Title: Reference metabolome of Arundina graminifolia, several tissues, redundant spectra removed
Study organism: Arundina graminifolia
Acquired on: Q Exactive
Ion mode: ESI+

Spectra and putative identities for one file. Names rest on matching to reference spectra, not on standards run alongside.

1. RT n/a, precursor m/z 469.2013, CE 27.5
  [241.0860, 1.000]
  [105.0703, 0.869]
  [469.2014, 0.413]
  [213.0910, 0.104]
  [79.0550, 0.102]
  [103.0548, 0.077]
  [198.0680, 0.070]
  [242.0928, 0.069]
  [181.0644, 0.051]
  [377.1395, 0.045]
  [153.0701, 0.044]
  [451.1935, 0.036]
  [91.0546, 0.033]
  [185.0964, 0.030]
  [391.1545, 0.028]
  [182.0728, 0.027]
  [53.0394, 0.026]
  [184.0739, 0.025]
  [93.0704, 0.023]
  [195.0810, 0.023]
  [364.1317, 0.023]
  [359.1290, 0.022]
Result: Assigned ions: 241.0860 C15H13O3+, 213.0910 C14H13O2+, 105.0703 C8H9+. Ion formula probably C30H29O5+. Confidence 0.81.

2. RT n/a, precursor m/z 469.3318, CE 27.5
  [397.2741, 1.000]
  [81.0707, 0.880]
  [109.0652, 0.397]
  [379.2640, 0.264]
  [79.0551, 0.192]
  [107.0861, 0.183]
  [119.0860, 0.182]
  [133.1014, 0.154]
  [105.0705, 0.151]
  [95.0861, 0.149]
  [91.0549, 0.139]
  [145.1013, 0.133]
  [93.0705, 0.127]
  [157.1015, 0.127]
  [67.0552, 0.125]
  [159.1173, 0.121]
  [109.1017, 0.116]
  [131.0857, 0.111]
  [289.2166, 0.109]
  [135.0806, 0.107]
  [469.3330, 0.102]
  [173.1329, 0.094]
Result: Fragments: 397.2741 C26H37O3+, 81.0707 C6H9+. The ion is C30H45O4+. Confidence 1.00.

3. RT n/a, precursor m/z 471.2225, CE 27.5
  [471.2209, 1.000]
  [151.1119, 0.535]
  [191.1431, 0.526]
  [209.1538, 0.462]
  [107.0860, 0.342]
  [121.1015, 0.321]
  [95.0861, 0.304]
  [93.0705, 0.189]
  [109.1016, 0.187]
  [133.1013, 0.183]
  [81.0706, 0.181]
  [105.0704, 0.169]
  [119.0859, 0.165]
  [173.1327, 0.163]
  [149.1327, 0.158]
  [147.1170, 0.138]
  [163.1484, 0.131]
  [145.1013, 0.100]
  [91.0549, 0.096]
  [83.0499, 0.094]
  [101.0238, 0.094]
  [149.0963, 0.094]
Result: Peaks explained: 209.1538 C13H21O2+, 191.1431 C13H19O+, 151.1119 C10H15O+, 121.1015 C9H13+, 107.0860 C8H11+, 95.0861 C7H11+. The ion is C23H35O10+. Confidence 1.00.

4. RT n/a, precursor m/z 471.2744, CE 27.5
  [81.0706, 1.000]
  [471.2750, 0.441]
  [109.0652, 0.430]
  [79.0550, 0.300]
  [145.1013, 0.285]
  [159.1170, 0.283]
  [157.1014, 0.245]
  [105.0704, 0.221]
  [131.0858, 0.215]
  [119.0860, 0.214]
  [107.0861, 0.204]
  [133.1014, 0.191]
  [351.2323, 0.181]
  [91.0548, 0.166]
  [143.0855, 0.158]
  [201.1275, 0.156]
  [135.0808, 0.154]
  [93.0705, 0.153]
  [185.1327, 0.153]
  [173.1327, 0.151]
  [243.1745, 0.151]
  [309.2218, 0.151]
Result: Fragment formulas: 145.1013 C11H13+, 109.0652 C7H9O+, 81.0706 C6H9+, 79.0550 C6H7+. The ion is C28H39O6+. Confidence 0.99.

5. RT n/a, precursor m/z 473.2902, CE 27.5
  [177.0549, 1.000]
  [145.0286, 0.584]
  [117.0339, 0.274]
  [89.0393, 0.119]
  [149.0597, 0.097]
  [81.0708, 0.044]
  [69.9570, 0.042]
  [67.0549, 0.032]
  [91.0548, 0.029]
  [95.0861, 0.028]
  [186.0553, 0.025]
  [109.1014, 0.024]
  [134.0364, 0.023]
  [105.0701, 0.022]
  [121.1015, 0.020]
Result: Fragments: 177.0549 C10H9O3+, 149.0597 C9H9O2+, 145.0286 C9H5O2+, 117.0339 C8H5O+, 89.0393 C7H5+, 81.0708 C6H9+. The ion is C28H41O6+. Confidence 0.99.

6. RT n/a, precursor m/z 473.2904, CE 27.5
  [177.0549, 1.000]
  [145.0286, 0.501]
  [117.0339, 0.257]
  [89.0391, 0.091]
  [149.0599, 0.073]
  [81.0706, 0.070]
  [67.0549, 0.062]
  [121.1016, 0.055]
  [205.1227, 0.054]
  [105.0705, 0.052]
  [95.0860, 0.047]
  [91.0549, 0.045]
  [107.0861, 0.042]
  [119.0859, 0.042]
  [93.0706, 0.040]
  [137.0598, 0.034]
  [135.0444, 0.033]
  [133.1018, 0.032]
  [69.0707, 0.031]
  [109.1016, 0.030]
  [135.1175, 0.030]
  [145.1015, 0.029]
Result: The ion is C28H41O6+. Confidence 0.99.

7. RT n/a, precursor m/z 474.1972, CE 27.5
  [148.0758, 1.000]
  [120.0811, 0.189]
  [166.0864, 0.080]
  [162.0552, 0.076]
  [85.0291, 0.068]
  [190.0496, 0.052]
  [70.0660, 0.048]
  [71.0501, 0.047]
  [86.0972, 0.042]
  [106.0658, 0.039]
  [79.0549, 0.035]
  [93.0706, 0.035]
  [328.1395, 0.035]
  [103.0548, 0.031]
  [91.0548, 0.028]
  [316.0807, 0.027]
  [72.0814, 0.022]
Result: Ion formula probably C21H32NO11+. Confidence 0.60.

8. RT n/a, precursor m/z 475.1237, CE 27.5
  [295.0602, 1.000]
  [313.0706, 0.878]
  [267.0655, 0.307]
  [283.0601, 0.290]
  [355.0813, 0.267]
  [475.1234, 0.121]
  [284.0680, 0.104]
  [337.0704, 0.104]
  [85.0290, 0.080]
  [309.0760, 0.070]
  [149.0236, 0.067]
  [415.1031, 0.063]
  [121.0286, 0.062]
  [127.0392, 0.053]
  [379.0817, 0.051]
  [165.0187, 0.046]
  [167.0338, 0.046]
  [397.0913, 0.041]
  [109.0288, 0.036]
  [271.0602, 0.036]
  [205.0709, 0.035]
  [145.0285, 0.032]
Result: Fragment formulas: 355.0813 C19H15O7+, 313.0706 C17H13O6+, 295.0602 C17H11O5+, 283.0601 C16H11O5+, 267.0655 C16H11O4+, 85.0290 C4H5O2+. C23H23O11+; most likely C23H22O11 as [M+H]+. No structure assigned. Confidence 1.00.

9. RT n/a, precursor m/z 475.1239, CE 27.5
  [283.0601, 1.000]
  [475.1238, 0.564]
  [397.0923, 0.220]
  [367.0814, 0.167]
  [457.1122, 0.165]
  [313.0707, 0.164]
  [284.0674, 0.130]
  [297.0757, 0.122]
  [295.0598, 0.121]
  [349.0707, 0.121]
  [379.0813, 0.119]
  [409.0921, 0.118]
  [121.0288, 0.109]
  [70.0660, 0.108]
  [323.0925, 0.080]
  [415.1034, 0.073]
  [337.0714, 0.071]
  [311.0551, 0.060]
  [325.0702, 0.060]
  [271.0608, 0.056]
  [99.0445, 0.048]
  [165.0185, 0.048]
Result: Unknown.

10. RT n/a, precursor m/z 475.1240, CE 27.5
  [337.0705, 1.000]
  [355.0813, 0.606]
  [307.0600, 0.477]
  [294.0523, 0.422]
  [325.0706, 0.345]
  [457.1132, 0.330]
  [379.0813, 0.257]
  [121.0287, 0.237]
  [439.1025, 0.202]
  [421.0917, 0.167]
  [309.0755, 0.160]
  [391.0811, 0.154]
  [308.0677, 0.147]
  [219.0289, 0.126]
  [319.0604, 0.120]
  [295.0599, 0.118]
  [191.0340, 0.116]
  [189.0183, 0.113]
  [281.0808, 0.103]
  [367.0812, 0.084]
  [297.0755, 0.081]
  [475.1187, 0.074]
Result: Assigned ions: 355.0813 C19H15O7+, 337.0705 C19H13O6+, 307.0600 C18H11O5+. C23H23O11+; most likely C23H22O11 as [M+H]+. No structure assigned. Confidence 0.95.

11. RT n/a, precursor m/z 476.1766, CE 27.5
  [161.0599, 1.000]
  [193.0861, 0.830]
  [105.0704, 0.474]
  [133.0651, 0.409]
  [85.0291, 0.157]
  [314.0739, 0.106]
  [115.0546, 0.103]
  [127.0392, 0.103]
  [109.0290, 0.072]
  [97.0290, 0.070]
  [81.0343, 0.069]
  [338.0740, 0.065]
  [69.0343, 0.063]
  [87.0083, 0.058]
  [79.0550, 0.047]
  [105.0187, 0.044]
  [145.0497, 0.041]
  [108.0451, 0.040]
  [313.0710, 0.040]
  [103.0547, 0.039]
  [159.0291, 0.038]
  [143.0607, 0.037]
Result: Fragments: 193.0861 C11H13O3+, 161.0599 C10H9O2+, 133.0651 C9H9O+, 105.0704 C8H9+. C20H30NO12+; most likely C20H26O12 as [M+NH4]+. No structure assigned. Class: Organooxygen compounds. Confidence 0.98.
Structure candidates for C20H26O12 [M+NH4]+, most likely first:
- COc1cc(C=CCO)cc(OC)c1OC1OC(COC(=O)CC(=O)O)C(O)C(O)C1O (in silico): 0.20
- none of these: 0.80

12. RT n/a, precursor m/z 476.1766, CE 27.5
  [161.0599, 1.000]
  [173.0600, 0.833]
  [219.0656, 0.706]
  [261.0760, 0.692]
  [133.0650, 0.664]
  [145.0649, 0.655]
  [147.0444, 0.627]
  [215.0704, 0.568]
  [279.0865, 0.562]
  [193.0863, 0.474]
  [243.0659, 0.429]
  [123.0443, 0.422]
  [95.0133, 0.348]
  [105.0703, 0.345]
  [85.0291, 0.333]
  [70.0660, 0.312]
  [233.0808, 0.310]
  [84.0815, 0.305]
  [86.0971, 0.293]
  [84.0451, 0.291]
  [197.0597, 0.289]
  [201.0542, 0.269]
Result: Main product ions: 173.0600 C11H9O2+, 161.0599 C10H9O2+. The ion is C20H30NO12+. Confidence 0.98.

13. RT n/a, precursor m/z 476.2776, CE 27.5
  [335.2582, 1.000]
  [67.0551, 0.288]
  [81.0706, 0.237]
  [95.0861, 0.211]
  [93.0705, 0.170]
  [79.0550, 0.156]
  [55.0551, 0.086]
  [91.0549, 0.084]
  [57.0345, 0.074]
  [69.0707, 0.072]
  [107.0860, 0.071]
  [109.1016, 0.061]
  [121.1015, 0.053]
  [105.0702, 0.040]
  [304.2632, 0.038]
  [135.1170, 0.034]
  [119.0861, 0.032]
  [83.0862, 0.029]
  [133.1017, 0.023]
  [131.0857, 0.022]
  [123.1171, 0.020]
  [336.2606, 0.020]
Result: Main product ions: 335.2582 C21H35O3+, 81.0706 C6H9+, 67.0551 C5H7+. [M+H]+ of LPE 18:3, C23H42NO7P (rule-based lipid annotation).

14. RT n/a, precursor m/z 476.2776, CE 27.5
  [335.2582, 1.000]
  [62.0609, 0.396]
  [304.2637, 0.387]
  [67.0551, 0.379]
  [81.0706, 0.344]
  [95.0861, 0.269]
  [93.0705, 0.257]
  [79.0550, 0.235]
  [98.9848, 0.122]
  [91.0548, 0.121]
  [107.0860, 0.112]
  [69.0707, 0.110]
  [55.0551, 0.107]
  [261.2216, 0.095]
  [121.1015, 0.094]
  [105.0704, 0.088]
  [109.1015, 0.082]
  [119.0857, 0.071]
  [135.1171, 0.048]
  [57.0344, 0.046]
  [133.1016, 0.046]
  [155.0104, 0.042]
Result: LPE 18:3, C23H42NO7P, [M+H]+; lysophosphatidylethanolamine by its class-specific fragments.

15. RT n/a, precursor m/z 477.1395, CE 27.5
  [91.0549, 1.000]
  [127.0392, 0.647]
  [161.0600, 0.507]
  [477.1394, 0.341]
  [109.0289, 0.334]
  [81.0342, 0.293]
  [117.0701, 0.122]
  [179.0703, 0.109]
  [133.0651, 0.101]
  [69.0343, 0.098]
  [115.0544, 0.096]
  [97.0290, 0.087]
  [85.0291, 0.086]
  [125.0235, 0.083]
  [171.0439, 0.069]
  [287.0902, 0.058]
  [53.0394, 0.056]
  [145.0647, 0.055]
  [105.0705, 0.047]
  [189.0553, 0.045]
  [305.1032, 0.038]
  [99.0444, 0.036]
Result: Main product ions: 161.0600 C10H9O2+, 127.0392 C6H7O3+, 109.0289 C6H5O2+, 91.0549 C7H7+. Ion formula probably C23H25O11+. Confidence 0.76.

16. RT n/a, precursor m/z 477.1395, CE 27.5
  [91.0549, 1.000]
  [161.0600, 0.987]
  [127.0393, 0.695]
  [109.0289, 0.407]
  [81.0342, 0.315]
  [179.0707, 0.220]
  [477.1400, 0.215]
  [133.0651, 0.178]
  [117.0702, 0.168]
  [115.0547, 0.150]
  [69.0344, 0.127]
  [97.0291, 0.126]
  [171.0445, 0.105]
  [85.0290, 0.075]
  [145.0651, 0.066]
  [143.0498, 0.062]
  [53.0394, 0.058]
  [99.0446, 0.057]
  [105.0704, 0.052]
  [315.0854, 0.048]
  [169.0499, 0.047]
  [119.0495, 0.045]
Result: Main product ions: 179.0707 C10H11O3+, 161.0600 C10H9O2+, 127.0393 C6H7O3+, 109.0289 C6H5O2+, 91.0549 C7H7+, 81.0342 C5H5O+. Ion formula probably C23H25O11+. Confidence 0.76.

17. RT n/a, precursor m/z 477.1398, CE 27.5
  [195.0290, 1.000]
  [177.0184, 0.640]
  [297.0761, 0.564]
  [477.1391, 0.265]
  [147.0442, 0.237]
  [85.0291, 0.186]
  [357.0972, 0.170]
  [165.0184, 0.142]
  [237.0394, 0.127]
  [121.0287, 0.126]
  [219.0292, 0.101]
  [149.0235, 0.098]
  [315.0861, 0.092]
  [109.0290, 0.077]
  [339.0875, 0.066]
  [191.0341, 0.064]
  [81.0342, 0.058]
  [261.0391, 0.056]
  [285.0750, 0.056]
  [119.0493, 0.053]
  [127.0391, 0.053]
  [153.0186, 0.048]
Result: Main product ions: 297.0761 C17H13O5+, 195.0290 C9H7O5+, 177.0184 C9H5O4+, 147.0442 C9H7O2+. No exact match. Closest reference: Hemiphloin, O=C1CC(c2ccc(O)cc2)Oc2cc(O)c(C3OC(CO)C(O)C(O)C3O)c(O)c21 ([M+H]+ 435.1286), shifted by +42.0106 (+C2H2O). That gives C23H24O11 ([M+H]+). The link is tentative.

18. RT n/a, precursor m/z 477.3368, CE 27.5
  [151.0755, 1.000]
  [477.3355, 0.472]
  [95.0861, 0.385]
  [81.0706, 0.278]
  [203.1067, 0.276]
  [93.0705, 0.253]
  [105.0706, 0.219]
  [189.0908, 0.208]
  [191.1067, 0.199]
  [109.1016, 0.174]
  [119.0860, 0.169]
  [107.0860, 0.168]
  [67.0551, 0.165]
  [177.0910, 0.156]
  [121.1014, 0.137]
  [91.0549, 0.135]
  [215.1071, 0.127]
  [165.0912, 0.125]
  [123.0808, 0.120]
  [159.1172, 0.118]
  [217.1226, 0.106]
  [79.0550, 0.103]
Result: Main product ions: 203.1067 C13H15O2+, 151.0755 C9H11O2+, 95.0861 C7H11+, 81.0706 C6H9+. Ion formula probably C32H45O3+. Confidence 0.70.

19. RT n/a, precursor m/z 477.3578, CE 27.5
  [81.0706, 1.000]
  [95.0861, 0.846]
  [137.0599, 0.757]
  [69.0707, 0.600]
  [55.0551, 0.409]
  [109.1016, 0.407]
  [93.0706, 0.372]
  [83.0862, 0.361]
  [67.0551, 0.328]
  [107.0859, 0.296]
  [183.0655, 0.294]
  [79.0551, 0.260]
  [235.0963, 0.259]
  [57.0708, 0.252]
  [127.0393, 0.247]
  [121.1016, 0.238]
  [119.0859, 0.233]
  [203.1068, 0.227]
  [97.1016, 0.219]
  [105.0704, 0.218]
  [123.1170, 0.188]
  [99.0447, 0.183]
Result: Assigned ions: 137.0599 C8H9O2+, 95.0861 C7H11+, 81.0706 C6H9+, 69.0707 C5H9+. The ion is C29H49O5+. Confidence 0.97.

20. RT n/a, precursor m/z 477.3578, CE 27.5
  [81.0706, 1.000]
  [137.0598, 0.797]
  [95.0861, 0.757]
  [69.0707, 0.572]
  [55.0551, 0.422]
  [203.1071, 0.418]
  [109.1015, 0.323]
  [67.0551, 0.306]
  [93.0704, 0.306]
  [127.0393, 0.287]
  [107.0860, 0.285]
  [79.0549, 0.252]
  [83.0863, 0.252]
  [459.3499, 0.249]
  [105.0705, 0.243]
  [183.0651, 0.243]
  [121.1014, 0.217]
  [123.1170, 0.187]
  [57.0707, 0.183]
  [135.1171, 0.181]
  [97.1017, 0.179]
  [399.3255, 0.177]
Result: Main product ions: 137.0598 C8H9O2+, 95.0861 C7H11+, 81.0706 C6H9+, 69.0707 C5H9+. The ion is C29H49O5+. Confidence 0.97.

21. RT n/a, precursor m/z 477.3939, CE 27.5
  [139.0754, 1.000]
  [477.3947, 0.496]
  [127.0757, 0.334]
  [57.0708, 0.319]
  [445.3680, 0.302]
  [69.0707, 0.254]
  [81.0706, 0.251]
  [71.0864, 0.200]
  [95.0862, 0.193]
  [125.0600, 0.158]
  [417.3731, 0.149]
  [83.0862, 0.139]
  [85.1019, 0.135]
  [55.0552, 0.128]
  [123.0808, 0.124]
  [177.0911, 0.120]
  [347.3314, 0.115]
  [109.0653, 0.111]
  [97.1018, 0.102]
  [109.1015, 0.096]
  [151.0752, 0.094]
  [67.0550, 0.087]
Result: Peaks explained: 445.3680 C29H49O3+, 139.0754 C8H11O2+, 127.0757 C7H11O2+, 81.0706 C6H9+, 69.0707 C5H9+, 57.0708 C4H9+. The ion is C30H53O4+. Confidence 0.98.

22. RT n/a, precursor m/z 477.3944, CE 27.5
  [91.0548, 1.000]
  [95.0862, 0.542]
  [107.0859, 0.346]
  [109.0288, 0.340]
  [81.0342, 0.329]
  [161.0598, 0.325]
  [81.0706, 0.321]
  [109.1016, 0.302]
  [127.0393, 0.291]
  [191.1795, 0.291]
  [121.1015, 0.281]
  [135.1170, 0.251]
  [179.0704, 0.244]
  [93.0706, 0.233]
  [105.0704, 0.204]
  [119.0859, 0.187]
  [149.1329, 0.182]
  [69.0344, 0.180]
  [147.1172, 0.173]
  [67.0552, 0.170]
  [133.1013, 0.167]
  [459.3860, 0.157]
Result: Assigned ions: 95.0862 C7H11+, 91.0548 C7H7+. C30H53O4+; most likely C30H52O4 as [M+H]+. No structure assigned. Confidence 1.00.
Structure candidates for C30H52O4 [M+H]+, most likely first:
- Protopanaxatriol, CC(C)=CCCC(C)(O)C1CCC2(C)C1C(O)CC1C3(C)CCC(O)C(C)(C)C3C(O)CC12C: 0.46
- Panaxatriol, CC1(C)CCCC(C)(C2CCC3(C)C2C(O)CC2C4(C)CCC(O)C(C)(C)C4C(O)CC23C)O1: 0.07
- none of these: 0.47

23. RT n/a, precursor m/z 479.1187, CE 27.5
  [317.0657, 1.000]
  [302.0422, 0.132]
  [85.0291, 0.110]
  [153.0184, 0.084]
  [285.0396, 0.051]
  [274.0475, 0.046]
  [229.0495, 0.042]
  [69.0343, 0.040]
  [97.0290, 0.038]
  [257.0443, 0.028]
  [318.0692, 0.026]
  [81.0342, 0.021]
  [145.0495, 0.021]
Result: Losses: C6H10O5 (an anhydrohexose) to 317.0657. [M+H]+ of Isorhamnetin-3-O-glucoside (C22H22O12); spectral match. COc1cc(-c2oc3cc(O)cc(O)c3c(=O)c2OC2OC(CO)C(O)C(O)C2O)ccc1O Stereochemistry is not determined.

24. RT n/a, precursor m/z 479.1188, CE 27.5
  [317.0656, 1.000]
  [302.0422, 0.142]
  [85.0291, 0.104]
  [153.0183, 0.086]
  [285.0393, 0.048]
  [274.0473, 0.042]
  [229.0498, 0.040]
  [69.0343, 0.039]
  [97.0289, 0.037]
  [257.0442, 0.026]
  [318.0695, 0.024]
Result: Losses: C6H10O5 (an anhydrohexose) to 317.0656. Diagnostic: 153.0183 flavonoid A-ring RDA ion (1,3A+). [M+H]+ of Isorhamnetin-3-O-glucoside (C22H22O12); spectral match. COc1cc(-c2oc3cc(O)cc(O)c3c(=O)c2OC2OC(CO)C(O)C(O)C2O)ccc1O Regioisomers cannot be ruled out by MS2.

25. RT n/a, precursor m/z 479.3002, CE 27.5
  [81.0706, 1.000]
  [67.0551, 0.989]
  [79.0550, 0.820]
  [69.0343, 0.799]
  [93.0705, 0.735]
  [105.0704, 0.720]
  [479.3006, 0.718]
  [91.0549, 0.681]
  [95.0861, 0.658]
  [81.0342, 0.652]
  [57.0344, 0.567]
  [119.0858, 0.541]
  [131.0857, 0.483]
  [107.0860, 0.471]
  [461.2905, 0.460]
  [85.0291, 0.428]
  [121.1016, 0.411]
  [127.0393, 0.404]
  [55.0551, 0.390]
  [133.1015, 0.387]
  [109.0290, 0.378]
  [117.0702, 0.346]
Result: Assigned ions: 81.0706 C6H9+, 79.0550 C6H7+, 67.0551 C5H7+. The ion is C27H43O7+. Confidence 0.93.
